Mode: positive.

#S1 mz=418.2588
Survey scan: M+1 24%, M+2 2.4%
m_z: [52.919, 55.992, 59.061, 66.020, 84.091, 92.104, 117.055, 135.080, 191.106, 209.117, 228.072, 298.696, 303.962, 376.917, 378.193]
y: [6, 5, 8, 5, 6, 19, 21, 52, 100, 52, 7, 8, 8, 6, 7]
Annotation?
Composition C24H36NO5+; not identified further. Another ion of the same compound would help confirm this. Confidence 0.94. tR 2.1 min. Collision energy 30.

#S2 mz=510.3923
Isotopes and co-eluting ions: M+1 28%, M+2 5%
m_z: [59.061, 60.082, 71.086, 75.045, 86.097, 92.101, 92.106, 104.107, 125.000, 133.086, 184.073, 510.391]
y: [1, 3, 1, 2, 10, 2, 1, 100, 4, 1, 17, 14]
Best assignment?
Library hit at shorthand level: LPC O-18:0 | C26H56NO6P | [M+H]+. Belongs to ether lysophosphatidylcholine. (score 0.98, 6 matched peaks). tR 2.1 min. Collision energy 30.

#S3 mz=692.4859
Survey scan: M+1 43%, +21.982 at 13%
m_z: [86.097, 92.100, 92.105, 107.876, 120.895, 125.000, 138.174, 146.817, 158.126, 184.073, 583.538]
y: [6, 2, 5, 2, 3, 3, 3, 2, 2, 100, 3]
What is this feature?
Composition C36H71NO9P+; not identified further. Class: Glycerophospholipids. Confidence 0.97. tR 2.2 min. Collision energy 30.

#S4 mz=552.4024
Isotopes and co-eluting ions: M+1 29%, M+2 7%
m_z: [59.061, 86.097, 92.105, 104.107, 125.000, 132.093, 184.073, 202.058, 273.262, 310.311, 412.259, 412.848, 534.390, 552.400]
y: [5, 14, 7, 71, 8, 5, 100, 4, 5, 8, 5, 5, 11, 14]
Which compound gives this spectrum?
lysophosphatidylcholine; LPC 20:0; C28H58NO7P; [M+H]+. tR 2.3 min. Collision energy 30.

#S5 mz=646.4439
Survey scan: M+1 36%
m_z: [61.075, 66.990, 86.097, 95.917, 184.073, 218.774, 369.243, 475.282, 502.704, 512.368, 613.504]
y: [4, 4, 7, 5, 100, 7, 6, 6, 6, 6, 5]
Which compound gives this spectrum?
Level 3: PC 26:2 | C34H64NO8P | [M+H]+. Sum composition; the individual chains are not resolved. tR 2.3 min. Collision energy 30.

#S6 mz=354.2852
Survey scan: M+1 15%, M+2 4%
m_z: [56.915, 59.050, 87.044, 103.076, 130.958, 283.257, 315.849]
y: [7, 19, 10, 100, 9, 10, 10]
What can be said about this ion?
C17H40NO6+; most likely C17H36O6 as [M+NH4]+. No structure assigned. Class: Organooxygen compounds. Confidence 0.91. tR 2.3 min. Collision energy 30.
Candidates for C17H36O6 [M+NH4]+, with the chance of each: CCCCOCCOCCOCOCCOCCOCCCC 0.27 | something else 0.73

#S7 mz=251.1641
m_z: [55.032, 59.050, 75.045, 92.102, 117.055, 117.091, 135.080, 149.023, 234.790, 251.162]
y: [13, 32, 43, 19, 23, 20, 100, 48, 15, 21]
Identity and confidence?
Composition C15H23O3+; not identified further. Confidence 0.99. tR 2.3 min. Collision energy 30.

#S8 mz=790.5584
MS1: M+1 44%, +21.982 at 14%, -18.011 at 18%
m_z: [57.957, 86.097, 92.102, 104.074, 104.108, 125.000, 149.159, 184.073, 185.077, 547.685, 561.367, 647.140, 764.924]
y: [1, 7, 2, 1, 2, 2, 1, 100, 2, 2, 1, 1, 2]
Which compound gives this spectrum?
C42H81NO10P+; most likely C42H80NO10P as [M+H]+. No structure assigned. Class: Glycerophospholipids. Confidence 0.93. tR 2.4 min. Collision energy 30.

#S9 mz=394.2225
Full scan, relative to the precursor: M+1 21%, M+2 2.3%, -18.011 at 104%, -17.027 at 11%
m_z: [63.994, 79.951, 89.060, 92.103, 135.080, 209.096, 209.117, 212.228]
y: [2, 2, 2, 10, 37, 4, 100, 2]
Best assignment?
Bisphenol A bis(2,3-dihydroxypropyl) ether, CC(C)(c1ccc(OCC(O)CO)cc1)c1ccc(OCC(O)CO)cc1; C21H28O6, [M+NH4]+. No standard was run. Class: Benzene and substituted derivatives. Confidence 0.93. tR 2.4 min. Collision energy 30.
Candidates for C21H28O6 [M+NH4]+, with the chance of each: Bisphenol A bis(2,3-dihydroxypropyl) ether, CC(C)(c1ccc(OCC(O)CO)cc1)c1ccc(OCC(O)CO)cc1 0.93 | something else 0.07

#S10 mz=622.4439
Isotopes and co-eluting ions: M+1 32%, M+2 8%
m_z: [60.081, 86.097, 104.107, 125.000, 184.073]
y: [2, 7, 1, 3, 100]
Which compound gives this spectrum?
Fragments are those of a phosphatidylcholine. Mass fits PC 24:0, C32H64NO8P, as [M+H]+. Sum composition; the individual chains are not resolved. tR 2.4 min. Collision energy 30.

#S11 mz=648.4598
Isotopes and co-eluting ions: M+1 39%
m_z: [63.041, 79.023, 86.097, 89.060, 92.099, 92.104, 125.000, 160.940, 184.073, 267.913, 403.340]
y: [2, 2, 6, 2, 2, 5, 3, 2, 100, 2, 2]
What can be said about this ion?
Fragments are those of a phosphatidylcholine. Mass fits PC 26:1, C34H66NO8P, as [M+H]+. Sum composition; the individual chains are not resolved. tR 2.4 min. Collision energy 30.

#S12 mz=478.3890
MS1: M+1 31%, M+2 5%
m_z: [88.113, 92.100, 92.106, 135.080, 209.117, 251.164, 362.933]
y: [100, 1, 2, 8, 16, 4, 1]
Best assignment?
Tentative composition C29H52NO4+. Class: Steroids and steroid derivatives. Confidence 0.83. tR 2.4 min. Collision energy 30.

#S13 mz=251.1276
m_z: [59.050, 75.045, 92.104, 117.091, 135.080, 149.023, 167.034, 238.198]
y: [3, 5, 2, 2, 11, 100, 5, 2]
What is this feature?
C14H19O4+; most likely C14H18O4 as [M+H]+. No structure assigned. Class: Benzene and substituted derivatives. Confidence 1.00. tR 2.4 min. Collision energy 30.
Candidates for C14H18O4 [M+H]+, with the chance of each: Diisopropyl phthalate, CC(C)OC(=O)c1ccccc1C(=O)OC(C)C 0.17 | Dipropyl phthalate, CCCOC(=O)c1ccccc1C(=O)OCCC 0.07 | something else 0.76

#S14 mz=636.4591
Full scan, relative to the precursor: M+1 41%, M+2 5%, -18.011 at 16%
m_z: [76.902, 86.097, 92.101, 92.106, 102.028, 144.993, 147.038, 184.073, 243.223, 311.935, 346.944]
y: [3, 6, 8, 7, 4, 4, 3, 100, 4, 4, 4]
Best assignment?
Level 3: PC 25:0 | C33H66NO8P | [M+H]+. Only the total of carbons and double bonds is known. tR 2.5 min. Collision energy 30.

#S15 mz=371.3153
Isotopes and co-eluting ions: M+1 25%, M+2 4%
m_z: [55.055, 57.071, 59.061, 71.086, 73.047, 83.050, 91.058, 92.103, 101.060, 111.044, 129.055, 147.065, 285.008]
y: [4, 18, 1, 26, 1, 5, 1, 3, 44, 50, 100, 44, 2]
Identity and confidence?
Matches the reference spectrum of Di(2-ethylhexyl) adipate. Formula C22H42O4, ion [M+H]+, structure CCCCC(CC)COC(=O)CCCCC(=O)OCC(CC)CCCC. Belongs to Lipids and lipid-like molecules / Fatty Acyls. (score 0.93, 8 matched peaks). tR 2.5 min. Collision energy 30.

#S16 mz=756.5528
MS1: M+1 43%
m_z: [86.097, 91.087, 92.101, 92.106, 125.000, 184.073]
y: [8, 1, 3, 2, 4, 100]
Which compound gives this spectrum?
Level 3: PC 34:3 | C42H78NO8P | [M+H]+. Only the total of carbons and double bonds is known. tR 2.5 min. Collision energy 30.

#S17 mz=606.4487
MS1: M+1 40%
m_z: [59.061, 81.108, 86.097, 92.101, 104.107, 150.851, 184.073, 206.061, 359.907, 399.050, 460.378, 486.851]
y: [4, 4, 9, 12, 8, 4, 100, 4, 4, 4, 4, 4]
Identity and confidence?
Level 3: LPC 24:1 | C32H64NO7P | [M+H]+. tR 2.5 min. Collision energy 30.

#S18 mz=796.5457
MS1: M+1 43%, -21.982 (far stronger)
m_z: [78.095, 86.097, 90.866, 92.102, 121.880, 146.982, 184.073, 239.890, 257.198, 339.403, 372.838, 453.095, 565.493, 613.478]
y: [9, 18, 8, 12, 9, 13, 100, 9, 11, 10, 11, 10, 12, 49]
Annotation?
Composition C42H80NNaO9P+; not identified further. Class: Glycerophospholipids. Another ion of the same compound would help confirm this. Confidence 0.93. tR 2.5 min. Collision energy 30.

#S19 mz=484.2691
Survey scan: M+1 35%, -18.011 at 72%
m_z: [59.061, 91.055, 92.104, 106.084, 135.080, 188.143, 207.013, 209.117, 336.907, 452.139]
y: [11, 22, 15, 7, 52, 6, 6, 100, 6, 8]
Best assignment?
C28H38NO6+; most likely C28H34O6 as [M+NH4]+. No structure assigned. Class: Benzene and substituted derivatives. Confidence 0.96. tR 2.5 min. Collision energy 30.
Candidates for C28H34O6 [M+NH4]+, with the chance of each: CC(C)(c1ccc(OCC(O)CO)cc1)c1ccc(OCC(O)COCc2ccccc2)cc1 (in silico) 0.22 | something else 0.78

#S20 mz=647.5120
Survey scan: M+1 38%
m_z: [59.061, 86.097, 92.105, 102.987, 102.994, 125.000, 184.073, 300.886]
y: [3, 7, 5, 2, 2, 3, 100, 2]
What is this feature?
Level 3: SM 30:1;O2 | C35H71N2O6P | [M+H]+. Only the total of carbons and double bonds is known. tR 2.5 min. Collision energy 30.

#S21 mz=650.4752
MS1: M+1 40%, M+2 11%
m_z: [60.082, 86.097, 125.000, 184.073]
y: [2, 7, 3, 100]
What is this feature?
Composition C34H69NO8P+; not identified further. Class: Glycerophospholipids. Confidence 1.00. tR 2.6 min. Collision energy 30.

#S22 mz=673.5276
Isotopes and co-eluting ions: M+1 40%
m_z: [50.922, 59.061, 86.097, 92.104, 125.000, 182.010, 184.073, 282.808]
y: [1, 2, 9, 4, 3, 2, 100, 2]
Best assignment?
Lipid: SM 32:2;O2 (C37H73N2O6P, [M+H]+). Sum composition; the individual chains are not resolved. tR 2.6 min. Collision energy 30.

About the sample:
Sample origin: Homo sapiens
Instrument: Thermo Q Exactive Orbitrap
Material: cultured CD34+-derived reticulocytes
Method: lipidomics, positive mode
Extract: MeOH:MeCN:H2O (5:3:2)
Study: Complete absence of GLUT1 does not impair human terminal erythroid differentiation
